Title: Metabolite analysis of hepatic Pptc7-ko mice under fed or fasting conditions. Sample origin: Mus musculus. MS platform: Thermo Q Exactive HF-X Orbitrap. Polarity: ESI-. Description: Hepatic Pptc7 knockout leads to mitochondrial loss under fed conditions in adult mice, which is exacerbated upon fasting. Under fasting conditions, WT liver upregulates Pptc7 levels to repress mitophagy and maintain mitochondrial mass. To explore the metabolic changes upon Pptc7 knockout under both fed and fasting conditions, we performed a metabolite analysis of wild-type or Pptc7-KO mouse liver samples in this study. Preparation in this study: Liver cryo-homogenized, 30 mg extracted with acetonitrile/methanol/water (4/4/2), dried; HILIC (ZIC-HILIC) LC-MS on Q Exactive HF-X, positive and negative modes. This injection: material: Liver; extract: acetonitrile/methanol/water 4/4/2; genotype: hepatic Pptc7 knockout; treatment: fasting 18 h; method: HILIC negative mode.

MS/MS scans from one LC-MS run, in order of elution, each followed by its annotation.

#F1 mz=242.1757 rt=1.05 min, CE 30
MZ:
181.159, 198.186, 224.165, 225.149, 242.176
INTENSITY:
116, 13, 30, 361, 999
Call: Likely formula C13H25NO3 ([M-H]-, ion C13H24NO3-).
Assigned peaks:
242.176 C13H24NO3- precursor
225.149 C13H21O3- loss of NH3
224.165 C13H22NO2- loss of H2O
181.159 C12H21O- loss of CH3NO2
Possible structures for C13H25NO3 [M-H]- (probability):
13-amino-13-oxotridecanoic acid, NC(=O)CCCCCCCCCCCC(=O)O (in silico) (0.17)
none of these (0.83)

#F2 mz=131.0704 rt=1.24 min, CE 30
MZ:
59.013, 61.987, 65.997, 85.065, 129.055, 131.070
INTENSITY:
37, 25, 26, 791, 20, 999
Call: The ion is C6H11O3-.
Assigned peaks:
131.070 C6H11O3- precursor
85.065 C5H9O- loss of CH2O2
59.013 C2H3O2- loss of C4H8O

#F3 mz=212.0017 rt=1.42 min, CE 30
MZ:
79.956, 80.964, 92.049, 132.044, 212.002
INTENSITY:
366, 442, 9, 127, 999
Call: The ion is C8H6NO4S-.
Assigned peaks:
212.002 C8H6NO4S- precursor
132.044 C8H6NO- loss of SO3
80.964 HO3S- loss of C8H5NO

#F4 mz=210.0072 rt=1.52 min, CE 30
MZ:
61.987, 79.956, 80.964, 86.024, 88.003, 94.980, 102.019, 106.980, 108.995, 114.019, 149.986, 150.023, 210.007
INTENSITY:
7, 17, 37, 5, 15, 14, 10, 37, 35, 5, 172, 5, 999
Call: The ion is C5H8NO6S-.
Assigned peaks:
210.007 C5H8NO6S- precursor
149.986 C3H4NO4S- loss of C2H4O2
108.995 C2H5O3S- loss of C3H3NO3
106.980 C2H3O3S- loss of C3H5NO3
102.019 C3H4NO3- loss of C2H4O3S
94.980 CH3O3S- loss of C4H5NO3
88.003 C2H2NO3- loss of C3H6O3S
80.964 HO3S- loss of C5H7NO3

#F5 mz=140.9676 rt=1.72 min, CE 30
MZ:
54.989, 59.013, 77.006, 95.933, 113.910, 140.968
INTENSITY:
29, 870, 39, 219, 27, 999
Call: The ion is C2H5O3S2-.
Assigned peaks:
140.968 C2H5O3S2- precursor
77.006 C2H5OS- loss of O2S
59.013 C2H3O2- loss of H2OS2

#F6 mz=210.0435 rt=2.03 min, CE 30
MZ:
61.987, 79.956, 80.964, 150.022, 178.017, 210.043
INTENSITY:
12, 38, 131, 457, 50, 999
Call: The ion is C6H12NO5S-. Likely class: Carboxylic acids and derivatives.
Assigned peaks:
210.043 C6H12NO5S- precursor
178.017 C5H8NO4S- loss of CH4O
150.022 C4H8NO3S- loss of C2H4O2
80.964 HO3S- loss of C6H11NO2

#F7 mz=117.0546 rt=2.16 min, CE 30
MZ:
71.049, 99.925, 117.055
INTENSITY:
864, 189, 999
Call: The ion is C5H9O3-.
Assigned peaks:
117.055 C5H9O3- precursor
71.049 C4H7O- loss of CH2O2

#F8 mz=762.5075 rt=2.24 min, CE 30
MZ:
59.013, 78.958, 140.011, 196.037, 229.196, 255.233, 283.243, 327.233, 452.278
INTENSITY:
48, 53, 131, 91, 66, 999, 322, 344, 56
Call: Lipid: PE 16:0_22:6 (C43H74NO8P, [M-H]-).
Assigned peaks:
452.278 C28H38NO4-
229.196 C17H25-
196.037 C5H11NO5P-
140.011 C2H7NO4P-
78.958 O3P-
59.013 C2H3O2-

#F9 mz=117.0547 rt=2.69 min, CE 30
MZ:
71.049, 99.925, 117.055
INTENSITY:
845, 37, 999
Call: The ion is C5H9O3-.
Assigned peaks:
117.055 C5H9O3- precursor
71.049 C4H7O- loss of CH2O2

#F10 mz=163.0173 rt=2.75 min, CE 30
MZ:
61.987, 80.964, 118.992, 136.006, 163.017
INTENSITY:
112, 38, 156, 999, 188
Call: The ion is C4H7N2O3S-.
Assigned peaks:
163.017 C4H7N2O3S- precursor
136.006 C3H6NO3S- loss of HCN
118.992 C2H3N2O2S- loss of C2H4O

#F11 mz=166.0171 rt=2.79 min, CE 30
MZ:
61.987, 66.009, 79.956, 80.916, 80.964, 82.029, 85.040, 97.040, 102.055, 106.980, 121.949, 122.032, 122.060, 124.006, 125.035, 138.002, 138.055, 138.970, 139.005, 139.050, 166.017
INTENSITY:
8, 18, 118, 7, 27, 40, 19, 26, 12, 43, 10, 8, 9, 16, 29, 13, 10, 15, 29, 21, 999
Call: Likely formula C4H9NO4S ([M-H]-, ion C4H8NO4S-).
Assigned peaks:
166.017 C4H8NO4S- precursor
139.005 C3H7O4S- loss of HCN
124.006 C2H6NO3S- loss of C2H2O
106.980 C2H3O3S- loss of C2H5NO
102.055 C4H8NO2- loss of O2S
82.029 C4H4NO- loss of H4O3S
80.964 HO3S- loss of C4H7NO
Possible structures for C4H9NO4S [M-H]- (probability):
N-Acetyltaurine, CC(=O)NCCS(=O)(=O)O (0.37)
none of these (0.63)

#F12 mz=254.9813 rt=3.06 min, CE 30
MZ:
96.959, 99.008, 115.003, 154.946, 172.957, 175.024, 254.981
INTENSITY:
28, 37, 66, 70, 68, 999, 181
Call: Likely formula C6H8O9S ([M-H]-, ion C6H7O9S-).
Assigned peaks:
254.981 C6H7O9S- precursor
175.024 C6H7O6- loss of SO3
115.003 C4H3O4- loss of C2H4O5S
Possible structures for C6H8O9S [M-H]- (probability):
ascorbic acid 2-sulfate, O=C1OC(C(O)CO)C(O)=C1OS(=O)(=O)O (0.26)
Ascorbic acid 3-sulfate, O=C1OC(C(O)CO)C(OS(=O)(=O)O)=C1O (0.08)
none of these (0.66)

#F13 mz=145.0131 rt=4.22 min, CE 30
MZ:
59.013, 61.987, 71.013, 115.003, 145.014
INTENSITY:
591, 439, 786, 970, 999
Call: The ion is C5H5O5-.
Assigned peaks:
145.014 C5H5O5- precursor
115.003 C4H3O4- loss of CH2O
71.013 C3H3O2- loss of C2H2O3
59.013 C2H3O2- loss of C3H2O3

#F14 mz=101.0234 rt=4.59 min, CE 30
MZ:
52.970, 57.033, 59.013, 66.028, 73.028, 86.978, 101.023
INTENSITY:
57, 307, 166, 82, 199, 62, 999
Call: The ion is C4H5O3-.
Assigned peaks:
101.023 C4H5O3- precursor
73.028 C3H5O2- loss of CO
59.013 C2H3O2- loss of C2H2O
57.033 C3H5O- loss of CO2

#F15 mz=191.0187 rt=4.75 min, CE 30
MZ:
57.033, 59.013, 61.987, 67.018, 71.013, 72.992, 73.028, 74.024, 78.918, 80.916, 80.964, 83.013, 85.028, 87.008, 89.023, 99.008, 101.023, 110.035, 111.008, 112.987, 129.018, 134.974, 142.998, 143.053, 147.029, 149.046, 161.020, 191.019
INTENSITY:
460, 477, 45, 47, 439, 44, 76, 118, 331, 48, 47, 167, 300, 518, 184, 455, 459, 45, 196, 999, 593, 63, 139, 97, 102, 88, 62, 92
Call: The ion is C6H7O7-.
Assigned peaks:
191.019 C6H7O7- precursor
147.029 C5H7O5- loss of CO2
142.998 C5H3O5- loss of CH4O2
129.018 C5H5O4- loss of CH2O3
112.987 C4HO4- loss of C2H6O3
111.008 C5H3O3- loss of CH4O4
101.023 C4H5O3- loss of C2H2O4
99.008 C4H3O3- loss of C2H4O4
89.023 C3H5O3- loss of C3H2O4
87.008 C3H3O3- loss of C3H4O4
85.028 C4H5O2- loss of C2H2O5
83.013 C4H3O2- loss of C2H4O5
73.028 C3H5O2- loss of C3H2O5
72.992 C2HO3- loss of C4H6O4
71.013 C3H3O2- loss of C3H4O5
67.018 C4H3O- loss of C2H4O6
59.013 C2H3O2- loss of C4H4O5
57.033 C3H5O- loss of C3H2O6

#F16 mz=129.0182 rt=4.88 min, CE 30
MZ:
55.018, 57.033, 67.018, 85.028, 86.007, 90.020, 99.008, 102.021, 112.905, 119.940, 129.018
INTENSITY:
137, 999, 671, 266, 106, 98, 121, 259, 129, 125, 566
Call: The ion is C5H5O4-.
Assigned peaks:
129.018 C5H5O4- precursor
99.008 C4H3O3- loss of CH2O
85.028 C4H5O2- loss of CO2
67.018 C4H3O- loss of CH2O3
57.033 C3H5O- loss of C2O3
55.018 C3H3O- loss of C2H2O3

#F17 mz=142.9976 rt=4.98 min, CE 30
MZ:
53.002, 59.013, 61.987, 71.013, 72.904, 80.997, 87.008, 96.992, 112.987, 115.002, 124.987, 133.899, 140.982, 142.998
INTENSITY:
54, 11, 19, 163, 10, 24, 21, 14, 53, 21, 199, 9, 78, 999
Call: The ion is C5H3O5-.
Assigned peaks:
142.998 C5H3O5- precursor
115.002 C4H3O4- loss of CO
112.987 C4HO4- loss of CH2O
96.992 C4HO3- loss of CH2O2
87.008 C3H3O3- loss of C2O2
80.997 C4HO2- loss of CH2O3
71.013 C3H3O2- loss of C2O3
59.013 C2H3O2- loss of C3O3
53.002 C3HO- loss of C2H2O4

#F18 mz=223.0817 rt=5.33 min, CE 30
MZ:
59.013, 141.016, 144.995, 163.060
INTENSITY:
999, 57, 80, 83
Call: The ion is C8H15O7-.
Assigned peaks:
163.060 C6H11O5- loss of C2H4O2
59.013 C2H3O2- loss of C6H12O5
Possible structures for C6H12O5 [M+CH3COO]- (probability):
Rhamnose, CC1OC(O)C(O)C(O)C1O (0.49)
1,5-anhydro-glucitol, OCC1OCC(O)C(O)C1O (0.08)
none of these (0.43)

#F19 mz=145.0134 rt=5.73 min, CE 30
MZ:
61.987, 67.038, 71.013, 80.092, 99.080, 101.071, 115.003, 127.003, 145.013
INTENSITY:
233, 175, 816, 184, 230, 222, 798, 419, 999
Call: The ion is C5H5O5-.
Assigned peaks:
145.013 C5H5O5- precursor
127.003 C5H3O4- loss of H2O
115.003 C4H3O4- loss of CH2O
71.013 C3H3O2- loss of C2H2O3

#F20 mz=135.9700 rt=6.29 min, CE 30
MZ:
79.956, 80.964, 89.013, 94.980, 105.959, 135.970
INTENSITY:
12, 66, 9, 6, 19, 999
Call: Likely formula C2H3NO4S ([M-H]-, ion C2H2NO4S-).
Assigned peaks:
135.970 C2H2NO4S- precursor
105.959 CNO3S- loss of CH2O
80.964 HO3S- loss of C2HNO
Possible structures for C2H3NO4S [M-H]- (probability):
isocyanatomethanesulfonic acid, O=C=NCS(=O)(=O)O (0.19)
O=C1COS(=O)(=O)N1 (in silico) (0.05)
none of these (0.76)

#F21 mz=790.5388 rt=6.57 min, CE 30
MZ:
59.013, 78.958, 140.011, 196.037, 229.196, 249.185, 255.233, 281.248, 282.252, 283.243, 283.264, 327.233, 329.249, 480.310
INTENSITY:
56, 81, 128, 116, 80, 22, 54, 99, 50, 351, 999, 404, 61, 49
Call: Lipid: PE 18:0_22:6 (C45H78NO8P, [M-H]-). Double-bond positions are not determined.
Assigned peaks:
480.310 C30H42NO4-
283.264 C18H35O2-
255.233 C16H31O2-
229.196 C17H25-
196.037 C5H11NO5P-
140.011 C2H7NO4P-
78.958 O3P-
59.013 C2H3O2-

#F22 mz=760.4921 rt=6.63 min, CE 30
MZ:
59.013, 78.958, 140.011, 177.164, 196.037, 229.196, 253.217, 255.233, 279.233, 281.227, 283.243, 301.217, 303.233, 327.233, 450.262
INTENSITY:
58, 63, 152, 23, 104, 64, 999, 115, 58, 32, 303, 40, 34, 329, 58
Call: PE 16:1_22:6, C43H72NO8P, [M-H]-; phosphatidylethanolamine by its class-specific fragments.
Assigned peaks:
450.262 C28H36NO4-
255.233 C16H31O2-
229.196 C17H25-
196.037 C5H11NO5P-
140.011 C2H7NO4P-
78.958 O3P-
59.013 C2H3O2-
